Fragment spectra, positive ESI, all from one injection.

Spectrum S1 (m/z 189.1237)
{"Mz": [84.080,86.096,87.097,88.039,104.057,121.957,122.088,123.054,124.060,126.030,127.035,129.103,130.087,131.094,132.103,135.043,135.093,141.105,143.093,143.117,143.997,144.042,144.121,147.113,158.107,159.109,162.007,166.089,171.106,172.066,173.127,174.046,175.118,179.116,186.120,189.124], "I": [230,677,37,39,40,44,64,227,65,271,44,66,260,31,560,33,30,62,44,705,30,230,99,333,208,43,39,107,108,35,56,30,134,82,36,999], "ion": ["C5H10N+","C5H12N+","","C3H6NO2+","","","","C6H7N2O+ loss of C2H10O2","","","","C6H13N2O+ loss of C2H4O2","","","C6H14NO2+ loss of C2H3NO","","","","","C7H15N2O+ loss of CH2O2","","","","C6H15N2O2+ loss of C2H2O","","","","","","","","","","","","C8H17N2O3+ precursor"]}
What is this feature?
C8H17N2O3+; most likely C8H16N2O3 as [M+H]+. No structure assigned. It comes off at 1.0 min.
Possible structures for C8H16N2O3 [M+H]+ (probability): Gly-Ile, CCC(C)C(NC(=O)CN)C(=O)O, p=11% | Gly-Leu, CC(C)CC(NC(=O)CN)C(=O)O, p=9% | none of these, p=80%

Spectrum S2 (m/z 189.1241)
{"Mz": [75.056,84.081,86.096,118.086,129.101,130.090,132.102,133.105,143.118,144.122,158.105,171.115,175.116,189.123], "I": [25,36,376,31,49,29,531,33,804,78,27,62,37,999], "ion": ["","C5H10N+","C5H12N+","","","","C6H14NO2+ loss of C2H3NO","","C7H15N2O+ loss of CH2O2","","","","","C8H17N2O3+ precursor"]}
What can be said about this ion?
C8H17N2O3+; most likely C8H16N2O3 as [M+H]+. No structure assigned. Likely class: Carboxylic acids and derivatives. It comes off at 1.4 min.
Possible structures for C8H16N2O3 [M+H]+ (probability): Gly-Ile, CCC(C)C(NC(=O)CN)C(=O)O, p=17% | none of these, p=83%

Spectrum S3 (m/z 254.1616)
{"Mz": [84.047,86.097,110.070,114.946,116.056,120.080,125.071,129.101,130.085,136.041,137.045,147.112,155.084,155.972,166.085,167.120,194.129,195.114,196.114,212.146,223.123,229.148,237.139,244.116,254.162], "I": [26,24,29,25,23,120,44,34,29,54,139,41,21,27,28,78,58,684,172,22,23,37,47,25,999], "ion": ["","","C5H8N3+","","","C8H10N+","C6H9N2O+","","","","C5H5N4O+","C6H15N2O2+","","","","","C10H16N3O+ loss of CH4N2O","C10H15N2O2+ loss of CH5N3","","","","","","","C11H20N5O2+ precursor"]}
What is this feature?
C11H20N5O2+; most likely C11H19N5O2 as [M+H]+. No structure assigned. It comes off at 1.3 min.
Possible structures for C11H19N5O2 [M+H]+ (probability): Verpacamide A, NC(N)=NCCCC1NC(=O)C2CCCN2C1=O, p=51% | none of these, p=49%

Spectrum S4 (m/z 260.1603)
{"Mz": [84.044,84.080,86.096,88.040,102.056,115.090,117.133,129.065,129.104,130.088,132.104,141.066,143.119,147.113,148.057,157.134,158.095,168.138,171.112,175.121,187.073,187.133,196.148,197.131,198.132,200.138,215.140,225.120,237.136,242.111,242.148,243.133,244.138,250.138,258.149,260.160], "I": [243,100,300,68,66,50,42,164,83,63,146,44,89,146,46,56,61,68,82,56,45,72,51,475,86,42,44,86,53,52,484,999,144,100,61,171], "ion": ["C4H6NO+","C5H10N+","C5H12N+","C3H6NO2+","C4H8NO2+","","","","","","","C6H9N2O2+","","C6H15N2O2+","","C8H17N2O+","","C10H18NO+ loss of CH4N2O3","C8H15N2O2+ loss of C3H7NO2","","","C10H19O3+ loss of CH3N3O","","","","","C10H19N2O3+ loss of CH3NO","","","","","C11H19N2O4+ loss of NH3","","","","C11H22N3O4+ precursor"]}
Annotation?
C11H22N3O4+; most likely C11H21N3O4 as [M+H]+. No structure assigned. It comes off at 1.4 min.

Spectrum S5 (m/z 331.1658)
{"Mz": [86.096,115.091,118.093,120.080,125.067,130.050,144.065,149.060,157.133,158.136,165.103,166.059,166.086,167.089,185.129,187.069,187.145,193.106,197.093,199.144,201.124,215.136,217.084,229.117,231.061,232.101,237.220,243.134,254.126,267.089,273.102,311.249,312.101,314.169,316.149,329.190], "I": [69,49,69,638,75,86,67,65,63,45,54,46,999,214,74,99,101,71,74,58,144,142,163,111,42,61,42,57,42,67,42,51,53,69,47,62], "ion": ["C5H12N+","","","C8H10N+","","C5H8NO3+","C6H10NO3+","C9H9O2+","C8H17N2O+","","C9H13N2O+","","C9H12NO2+","","C9H17N2O2+","","","","C9H13N2O3+","C10H19N2O2+","C9H17N2O3+","","","C10H17N2O4+","","","","C11H19N2O4+ loss of C7H4","","","","","","","",""]}
What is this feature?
Composition C18H23N2O4+; not identified further. It comes off at 1.1 min.

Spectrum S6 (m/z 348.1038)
{"Mz": [84.042,86.096,87.045,101.023,103.039,113.024,120.065,126.078,128.045,129.101,130.085,131.029,131.082,141.019,148.065,154.064,157.047,159.026,159.113,166.085,172.072,173.075,173.129,183.115,196.147,199.075,201.123,202.079,214.153,217.085,219.141,229.120,230.077,329.175,346.192,348.104], "I": [61,86,43,40,57,101,48,99,401,69,33,28,30,72,50,64,26,57,26,37,786,125,104,64,27,28,49,37,37,74,25,27,31,50,40,999], "ion": ["","C5H12N+","C4H7O2+","C4H5O3+","C4H7O3+","C5H5O3+","C4H10NO3+","","C4H6N3O2+","C6H13N2O+","C6H12NO2+","","","C6H5O4+","","","","","","","C6H10N3O3+","","","","","","C9H17N2O3+","","","","","","C8H12N3O5+","","","C12H18N3O9+ precursor"]}
Which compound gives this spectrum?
C12H18N3O9+; most likely C12H17N3O9 as [M+H]+. No structure assigned. It comes off at 0.8 min.
Possible structures for C12H17N3O9 [M+H]+ (probability): Cc1ncc([N+](=O)[O-])n1CCOC1OC(C(=O)O)C(O)C(O)C1O, p=53% | none of these, p=47%

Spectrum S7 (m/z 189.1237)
{"Mz": [75.055,84.081,86.096,88.039,100.076,116.068,130.087,132.102,143.118,144.119,164.109,171.113,175.119,189.124], "I": [67,101,458,32,31,37,90,748,999,75,36,89,35,991], "ion": ["C2H7N2O+","C5H10N+","C5H12N+","","","","C6H12NO2+ loss of C2H5NO","C6H14NO2+ loss of C2H3NO","C7H15N2O+ loss of CH2O2","","","C8H15N2O2+ loss of H2O","","C8H17N2O3+ precursor"]}
What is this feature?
C8H17N2O3+; most likely C8H16N2O3 as [M+H]+. No structure assigned. It comes off at 1.5 min.
Possible structures for C8H16N2O3 [M+H]+ (probability): Gly-Ile, CCC(C)C(NC(=O)CN)C(=O)O, p=17% | none of these, p=83%

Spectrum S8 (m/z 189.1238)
{"Mz": [75.054,84.079,86.096,87.100,116.072,130.085,132.101,143.118,144.119,147.114,171.112,175.118,189.124], "I": [58,33,437,52,44,33,766,999,66,40,107,43,779], "ion": ["","","C5H12N+","","C5H10NO2+ loss of C3H7NO","","C6H14NO2+ loss of C2H3NO","C7H15N2O+ loss of CH2O2","","","C8H15N2O2+ loss of H2O","","C8H17N2O3+ precursor"]}
What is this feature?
Composition C8H17N2O3+; not identified further. It comes off at 1.4 min.

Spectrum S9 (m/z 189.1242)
{"Mz": [84.081,85.041,85.084,86.097,88.038,102.090,110.022,114.053,115.055,122.090,123.057,126.029,129.100,130.086,132.102,133.066,141.099,143.118,143.999,144.039,144.122,145.047,147.114,158.104,158.865,159.108,162.043,166.082,170.971,171.103,175.122,177.131,179.105,183.114,189.124], "I": [377,41,60,497,96,35,47,38,34,53,345,458,120,210,529,50,72,654,110,260,109,63,375,220,44,41,36,123,39,105,104,40,54,72,999], "ion": ["C5H10N+","","","C5H12N+","","C5H12NO+ loss of C3H5NO2","","","","","","","","C6H12NO2+ loss of C2H5NO","C6H14NO2+ loss of C2H3NO","","","C7H15N2O+ loss of CH2O2","","","","","C6H15N2O2+ loss of C2H2O","","","","","","","","","","","","C8H17N2O3+ precursor"]}
Identity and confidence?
C8H17N2O3+; most likely C8H16N2O3 as [M+H]+. No structure assigned. Likely class: Carboxylic acids and derivatives. It comes off at 1.0 min.
Possible structures for C8H16N2O3 [M+H]+ (probability): Gly-Leu, CC(C)CC(NC(=O)CN)C(=O)O, p=8% | Gly-Ile, CCC(C)C(NC(=O)CN)C(=O)O, p=6% | N-alpha-acetyllysine, CC(=O)NC(CCCCN)C(=O)O, p=4% | none of these, p=82%

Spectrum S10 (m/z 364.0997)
{"Mz": [85.029,113.022,116.071,123.055,126.030,126.055,138.058,141.021,144.042,159.027,170.056,188.067,189.071,217.083,218.099,245.079,357.233,359.201,362.097,362.163,364.100], "I": [47,27,29,211,55,27,22,32,50,51,36,686,90,23,23,22,24,24,33,59,999], "ion": ["C4H5O2+","","C5H10NO2+","C6H7N2O+","C4H4N3O2+","","","","","","C6H8N3O3+","C6H10N3O4+","","","","","","","","","C12H18N3O10+ precursor"]}
Annotation?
C12H18N3O10+; most likely C12H17N3O10 as [M+H]+. No structure assigned. It comes off at 1.0 min.
Possible structures for C12H17N3O10 [M+H]+ (probability): O=C(O)C1OC(OCCn2c([N+](=O)[O-])cnc2CO)C(O)C(O)C1O, p=48% | O=C(O)C1OC(OCc2ncc([N+](=O)[O-])n2CCO)C(O)C(O)C1O (in silico), p=8% | none of these, p=44%

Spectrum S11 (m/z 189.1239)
{"Mz": [84.081,86.096,87.099,129.101,132.102,133.105,143.118,144.124,147.111,171.115,172.105,189.124], "I": [32,498,31,28,542,39,912,53,58,76,29,999], "ion": ["","C5H12N+","","","C6H14NO2+ loss of C2H3NO","","C7H15N2O+ loss of CH2O2","","","","","C8H17N2O3+ precursor"]}
Identity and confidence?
C8H17N2O3+; most likely C8H16N2O3 as [M+H]+. No structure assigned. Likely class: Carboxylic acids and derivatives. It comes off at 1.4 min.
Possible structures for C8H16N2O3 [M+H]+ (probability): Gly-Ile, CCC(C)C(NC(=O)CN)C(=O)O, p=17% | none of these, p=83%

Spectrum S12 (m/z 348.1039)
{"Mz": [85.029,106.048,126.078,128.046,141.020,147.115,148.059,159.029,166.089,172.071,173.073,174.126,180.126,182.080,214.155,215.141,225.122,230.076,241.081,329.184,330.166,346.171,348.104], "I": [32,38,67,204,34,17,35,28,41,538,86,28,16,18,18,28,19,25,19,49,34,26,999], "ion": ["C4H5O2+","","","","","","","C6H7O5+","","C6H10N3O3+","","","","","","","","C8H12N3O5+","","","","","C12H18N3O9+ precursor"]}
What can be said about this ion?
C12H18N3O9+; most likely C12H17N3O9 as [M+H]+. No structure assigned. It comes off at 0.8 min.
Possible structures for C12H17N3O9 [M+H]+ (probability): Cc1ncc([N+](=O)[O-])n1CCOC1OC(C(=O)O)C(O)C(O)C1O, p=54% | none of these, p=46%

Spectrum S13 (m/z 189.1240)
{"Mz": [84.081,86.097,88.041,110.022,113.107,119.003,123.055,126.030,127.037,129.102,130.086,132.098,133.103,136.080,141.105,143.118,144.042,144.123,147.112,156.061,158.079,158.105,165.116,165.936,165.981,166.085,167.035,171.078,171.115,173.122,174.059,175.086,180.098,183.124,184.094,189.123], "I": [151,671,42,37,73,32,198,324,62,167,238,229,59,39,74,732,158,76,328,32,32,321,73,34,33,104,33,33,127,35,34,33,42,34,34,999], "ion": ["C5H10N+","C5H12N+","","","C6H13N2+ loss of C2H4O3","","C6H7N2O+ loss of C2H10O2","","","C6H13N2O+ loss of C2H4O2","C6H12NO2+ loss of C2H5NO","","","","","C7H15N2O+ loss of CH2O2","","","C6H15N2O2+ loss of C2H2O","","","","","","","","","","","","","","","","","C8H17N2O3+ precursor"]}
Annotation?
C8H17N2O3+; most likely C8H16N2O3 as [M+H]+. No structure assigned. Likely class: Carboxylic acids and derivatives. It comes off at 1.0 min.
Possible structures for C8H16N2O3 [M+H]+ (probability): Gly-Ile, CCC(C)C(NC(=O)CN)C(=O)O, p=12% | Gly-Leu, CC(C)CC(NC(=O)CN)C(=O)O, p=7% | none of these, p=81%

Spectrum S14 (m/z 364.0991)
{"Mz": [86.095,97.026,120.066,123.056,124.058,126.028,131.032,141.020,144.041,166.085,188.067,189.072,215.135,235.119,243.139,245.089,362.151,362.195,362.249,364.099], "I": [28,21,41,212,37,66,44,49,108,21,664,49,30,44,26,26,24,25,29,999], "ion": ["","","C4H10NO3+","C6H7N2O+","","","","","","","C6H10N3O4+","","","","","","","","","C12H18N3O10+ precursor"]}
Which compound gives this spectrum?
C12H18N3O10+; most likely C12H17N3O10 as [M+H]+. No structure assigned. Likely class: Organooxygen compounds. It comes off at 1.1 min.
Possible structures for C12H17N3O10 [M+H]+ (probability): O=C(O)C1OC(OCCn2c([N+](=O)[O-])cnc2CO)C(O)C(O)C1O, p=48% | O=C(O)C1OC(OCc2ncc([N+](=O)[O-])n2CCO)C(O)C(O)C1O (in silico), p=8% | none of these, p=44%

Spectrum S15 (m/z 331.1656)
{"Mz": [86.097,90.055,102.054,118.085,120.081,121.082,134.970,141.063,144.072,157.132,159.122,166.087,167.091,168.094,169.097,173.133,175.107,181.099,189.087,197.126,198.025,202.083,215.143,217.083,225.131,228.092,244.129,244.166,261.124,270.082,295.134,313.152,315.137,329.028,329.161,329.184], "I": [80,45,45,67,732,136,51,41,42,41,44,999,119,48,74,89,56,51,69,59,47,55,162,149,52,42,44,74,58,58,44,81,45,45,52,69], "ion": ["C5H12N+","C3H8NO2+","","","C8H10N+","","","","","","","C9H12NO2+","","","C8H13N2O2+","C13H17+","C7H15N2O3+","","C7H13N2O4+","","","","C15H19O+","","","","","","C14H17N2O3+ loss of C4H6O","","","","","","",""]}
What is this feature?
Composition C18H23N2O4+; not identified further. It comes off at 1.2 min.

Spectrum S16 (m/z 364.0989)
{"Mz": [84.080,85.028,97.026,101.023,113.023,120.080,123.055,126.030,129.104,131.033,138.063,141.022,144.041,144.063,156.065,166.080,170.058,173.135,188.067,188.110,189.071,190.073,205.084,215.097,235.121,243.141,258.146,320.083,339.225,344.182,345.151,359.207,362.127,362.157,362.197,364.100], "I": [32,52,33,23,51,25,138,119,21,57,27,25,80,24,28,42,41,33,664,21,58,21,28,21,45,38,28,29,22,27,25,43,26,55,49,999], "ion": ["C5H10N+","C4H5O2+","","","C5H5O3+","","C6H7N2O+","C4H4N3O2+","","C5H7O4+","","","C4H6N3O3+","","C7H10NO3+","","","","C6H10N3O4+","","","","","","","","","","","","","","","","","C12H18N3O10+ precursor"]}
What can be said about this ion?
C12H18N3O10+; most likely C12H17N3O10 as [M+H]+. No structure assigned. It comes off at 1.0 min.
Possible structures for C12H17N3O10 [M+H]+ (probability): O=C(O)C1OC(OCCn2c([N+](=O)[O-])cnc2CO)C(O)C(O)C1O, p=24% | O=C(O)C1OC(OCc2ncc([N+](=O)[O-])n2CCO)C(O)C(O)C1O (in silico), p=4% | none of these, p=72%

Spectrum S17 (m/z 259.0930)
{"Mz": [84.044,84.081,86.096,87.100,102.052,113.072,116.071,129.101,130.050,130.087,132.098,143.120,147.112,148.059,152.071,161.076,167.084,169.056,171.119,175.116,189.070,190.235,195.075,197.118,201.119,213.088,215.139,229.124,232.110,241.082,242.091,242.156,243.102,243.133,257.249,259.094], "I": [499,198,358,88,76,152,122,134,401,79,85,147,264,440,85,93,83,91,100,139,88,96,107,203,122,215,103,93,69,678,154,157,110,379,76,999], "ion": ["C4H6NO+","C5H10N+","C5H12N+","","","C5H9N2O+","C5H10NO2+","","C5H8NO3+","C6H12NO2+","","","","C5H10NO4+","C8H10NO2+","","","","","","","","","","","C9H13N2O4+ loss of CH2O2","","","","C10H13N2O5+ loss of H2O","","","","","","C10H15N2O6+ precursor"]}
Which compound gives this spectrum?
Composition C10H15N2O6+; not identified further. It comes off at 0.9 min.

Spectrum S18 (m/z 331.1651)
{"Mz": [84.041,100.082,118.063,120.081,121.085,128.071,143.119,147.981,155.133,156.076,157.134,161.088,166.087,167.088,170.103,171.078,175.114,189.086,197.074,197.093,201.089,201.121,213.079,215.108,215.141,217.084,229.117,242.102,243.156,272.113,295.116,315.172,322.653,325.136,329.114,329.185], "I": [32,33,35,549,96,67,55,39,37,34,41,38,999,87,31,49,51,98,48,44,36,52,43,54,91,186,52,36,55,32,35,44,33,36,35,53], "ion": ["","","","C8H10N+","","C6H10NO2+","","","","","C8H17N2O+","","C9H12NO2+","","","C7H11N2O3+","","C7H13N2O4+","","C9H13N2O3+","","","","C14H15O2+","","","C10H17N2O4+","","","","","","","","",""]}
Which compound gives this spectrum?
Composition C18H23N2O4+; not identified further. It comes off at 1.2 min.

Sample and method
Sample origin: Mus musculus
Instrument: maXis
Study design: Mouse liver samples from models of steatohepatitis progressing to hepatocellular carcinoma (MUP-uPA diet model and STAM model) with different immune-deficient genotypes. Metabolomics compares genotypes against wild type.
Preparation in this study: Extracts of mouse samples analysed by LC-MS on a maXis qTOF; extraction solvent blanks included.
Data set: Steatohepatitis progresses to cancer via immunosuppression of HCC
